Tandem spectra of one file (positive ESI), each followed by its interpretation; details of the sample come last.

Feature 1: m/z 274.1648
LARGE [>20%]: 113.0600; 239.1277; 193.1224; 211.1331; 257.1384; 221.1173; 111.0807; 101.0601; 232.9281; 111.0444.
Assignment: Likely formula C13H20O5 ([M+NH4]+, ion C13H24NO5+). Retention 304 s.
Structure candidates for C13H20O5 [M+NH4]+, most likely first: CC1CC(C)(C2OC(=O)C(C)C(O)C2C)OC1=O: 0.37 | CC(=O)C1(C)CC2(O)CC(C)(C(C)=O)OC2(C)O1: 0.08 | none of these: 0.55
Assigned peaks: m/z 101.0601 C5H9O2+ | m/z 111.0444 C6H7O2+ | m/z 111.0807 C7H11O+ | m/z 113.0600 C6H9O2+ | m/z 193.1224 C12H17O2+ (CH7NO3 lost) | m/z 211.1331 C12H19O3+ (CH5NO2 lost) | m/z 221.1173 C13H17O3+ (2 H2O + NH3 lost) | m/z 239.1277 C13H19O4+ (H2O + NH3 lost) | m/z 257.1384 C13H21O5+ (NH3 lost)

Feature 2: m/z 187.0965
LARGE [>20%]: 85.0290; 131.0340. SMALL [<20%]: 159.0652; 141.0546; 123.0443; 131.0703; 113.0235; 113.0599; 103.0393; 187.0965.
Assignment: Ion formula C9H15O4+; adduct and structure open. Retention 307 s.
Assigned peaks: m/z 85.0290 C4H5O2+ | m/z 103.0393 C4H7O3+ (C5H8O lost) | m/z 113.0235 C5H5O3+ (C4H10O lost) | m/z 113.0599 C6H9O2+ (C3H6O2 lost) | m/z 123.0443 C7H7O2+ (C2H8O2 lost) | m/z 131.0340 C5H7O4+ (C4H8 lost) | m/z 131.0703 C6H11O3+ (C3H4O lost) | m/z 141.0546 C7H9O3+ (C2H6O lost) | m/z 159.0652 C7H11O4+ (C2H4 lost) | m/z 187.0965 C9H15O4+ precursor

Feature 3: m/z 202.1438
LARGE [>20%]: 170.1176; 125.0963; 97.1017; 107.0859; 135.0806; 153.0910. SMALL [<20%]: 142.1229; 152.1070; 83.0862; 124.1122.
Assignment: Likely formula C10H19NO3 ([M+H]+, ion C10H20NO3+). Class: Fatty Acyls. Retention 324 s.
Structure candidates for C10H19NO3 [M+H]+, most likely first: methyl 9-amino-9-oxononanoate, COC(=O)CCCCCCCC(N)=O: 0.42 | 10-amino-10-oxodecanoic acid, NC(=O)CCCCCCCCC(=O)O: 0.03 | 8-amino-3,6-dimethyl-8-oxooctanoic acid, CC(CCC(C)CC(=O)O)CC(N)=O: 0.03 | none of these: 0.52
Assigned peaks: m/z 83.0862 C6H11+ | m/z 97.1017 C7H13+ | m/z 107.0859 C8H11+ (C2H9NO3 lost) | m/z 124.1122 C8H14N+ (C2H6O3 lost) | m/z 125.0963 C8H13O+ (C2H7NO2 lost) | m/z 135.0806 C9H11O+ (CH9NO2 lost) | m/z 142.1229 C8H16NO+ (C2H4O2 lost) | m/z 152.1070 C9H14NO+ (CH6O2 lost) | m/z 153.0910 C9H13O2+ (CH7NO lost) | m/z 170.1176 C9H16NO2+ (CH4O lost)

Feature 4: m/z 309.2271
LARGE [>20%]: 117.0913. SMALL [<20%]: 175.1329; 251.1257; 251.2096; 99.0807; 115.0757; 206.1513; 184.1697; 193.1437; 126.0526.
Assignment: Likely formula C15H32O6 ([M+H]+, ion C15H33O6+). Class: Organooxygen compounds. Retention 327 s.
Structure candidates for C15H32O6 [M+H]+, most likely first: PPG (5), CC(O)COC(C)COC(C)COC(C)COC(C)CO: 0.20 | OCCCOCCCOCCCOCCCOCCCO: 0.10 | CC(O)COCC(C)OC(C)COCC(C)OC(C)CO: 0.08 | CC(O)COC(C)COCC(C)OCC(C)OCC(C)O: 0.05 | CC(O)COCC(C)OCC(C)OCC(C)OCC(C)O (in silico): 0.03 | none of these: 0.54
Assigned peaks: m/z 99.0807 C6H11O+ | m/z 115.0757 C6H11O2+ | m/z 117.0913 C6H13O2+ | m/z 175.1329 C9H19O3+

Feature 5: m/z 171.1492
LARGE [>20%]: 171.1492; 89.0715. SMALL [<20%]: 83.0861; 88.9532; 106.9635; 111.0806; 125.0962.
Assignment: Likely formula C9H18N2O ([M+H]+, ion C9H19N2O+). Retention 327 s.
Structure candidates for C9H18N2O [M+H]+, most likely first: 2-amino-N-cyclohexylpropanamide, CC(N)C(=O)NC1CCCCC1: 0.08 | 2-(methylamino)-N-(1-methylcyclopentyl)acetamide, CNCC(=O)NC1(C)CCCC1: 0.04 | 1-Cyclohexyl-3-ethylurea, CCNC(=O)NC1CCCCC1: 0.04 | none of these: 0.84
Assigned peaks: m/z 83.0861 C6H11+ (C3H8N2O lost) | m/z 89.0715 C3H9N2O+ (C6H10 lost) | m/z 171.1492 C9H19N2O+ precursor

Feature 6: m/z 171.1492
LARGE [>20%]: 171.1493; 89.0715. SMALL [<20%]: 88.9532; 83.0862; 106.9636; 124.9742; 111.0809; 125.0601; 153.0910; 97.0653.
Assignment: Likely formula C9H18N2O ([M+H]+, ion C9H19N2O+). Retention 334 s.
Assigned peaks: m/z 83.0862 C6H11+ (C3H8N2O lost) | m/z 89.0715 C3H9N2O+ (C6H10 lost) | m/z 171.1493 C9H19N2O+ precursor

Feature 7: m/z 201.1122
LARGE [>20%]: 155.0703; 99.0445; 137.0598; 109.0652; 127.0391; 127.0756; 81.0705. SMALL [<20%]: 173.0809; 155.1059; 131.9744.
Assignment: Ion formula C10H17O4+; adduct and structure open. Retention 349 s.
Assigned peaks: m/z 81.0705 C6H9+ | m/z 99.0445 C5H7O2+ | m/z 109.0652 C7H9O+ (C3H8O3 lost) | m/z 127.0391 C6H7O3+ (C4H10O lost) | m/z 127.0756 C7H11O2+ (C3H6O2 lost) | m/z 137.0598 C8H9O2+ (C2H8O2 lost) | m/z 155.0703 C8H11O3+ (C2H6O lost) | m/z 173.0809 C8H13O4+ (C2H4 lost)

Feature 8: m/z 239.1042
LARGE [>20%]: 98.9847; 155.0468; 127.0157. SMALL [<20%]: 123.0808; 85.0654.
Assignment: Likely formula C9H19O5P ([M+H]+, ion C9H20O5P+). Class: Organic phosphoric acids and derivatives. Retention 370 s.
Structure candidates for C9H19O5P [M+H]+, most likely first: CCOP(=O)(OCC)OCC=C(C)CO (in silico): 0.13 | none of these: 0.87
Assigned peaks: m/z 98.9847 H4O4P+ | m/z 127.0157 C2H8O4P+ | m/z 155.0468 C4H12O4P+ (C5H8O lost)

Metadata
Instrument: Q Exactive
Sample metadata: method: positive mode; run type: blank
Title: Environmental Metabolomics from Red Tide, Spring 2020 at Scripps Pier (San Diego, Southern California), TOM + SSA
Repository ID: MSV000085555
